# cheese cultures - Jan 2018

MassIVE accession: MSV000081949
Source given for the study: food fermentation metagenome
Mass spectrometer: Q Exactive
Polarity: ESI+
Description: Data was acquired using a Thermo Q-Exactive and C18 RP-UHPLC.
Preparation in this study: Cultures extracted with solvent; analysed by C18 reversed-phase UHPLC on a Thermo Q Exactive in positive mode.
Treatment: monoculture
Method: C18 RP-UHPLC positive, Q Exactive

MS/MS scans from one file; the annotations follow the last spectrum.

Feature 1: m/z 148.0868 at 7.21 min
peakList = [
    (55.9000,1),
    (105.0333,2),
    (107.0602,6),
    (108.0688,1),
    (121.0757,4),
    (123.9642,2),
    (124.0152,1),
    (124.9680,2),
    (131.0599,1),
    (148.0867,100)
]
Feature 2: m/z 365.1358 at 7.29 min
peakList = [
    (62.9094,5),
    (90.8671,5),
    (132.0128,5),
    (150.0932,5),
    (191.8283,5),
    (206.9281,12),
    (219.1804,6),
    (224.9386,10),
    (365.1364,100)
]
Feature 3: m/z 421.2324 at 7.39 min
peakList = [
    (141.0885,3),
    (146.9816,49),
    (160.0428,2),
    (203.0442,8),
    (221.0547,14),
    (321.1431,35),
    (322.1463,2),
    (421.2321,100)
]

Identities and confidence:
1 (148.0868): Composition C8H10N3+; not identified further.
Annotated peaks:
  107.0602 C6H7N2+ (C2H3N lost)
  108.0688 C6H8N2+•
  121.0757 C7H9N2+ (HCN lost)
  131.0599 C8H7N2+ (NH3 lost)
  148.0867 C8H10N3+ (precursor)
2 (365.1358): Unknown.
3 (421.2324): Likely formula C18H39O7P ([M+Na]+, ion C18H39NaO7P+). Class: Organic phosphoric acids and derivatives.
Annotated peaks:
  141.0885 C6H14NaO2+
  146.9816 C2H5NaO4P+
  203.0442 C6H13NaO4P+
  221.0547 C6H15NaO5P+
  321.1431 C12H27NaO6P+ (C6H12O lost)
  421.2321 C18H39NaO7P+ (precursor)
Possible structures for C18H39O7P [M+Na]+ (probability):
  Tri(butoxyethyl)phosphate, CCCCOCCOP(=O)(OCCOCCCC)OCCOCCCC: 17%
  something else: 83%
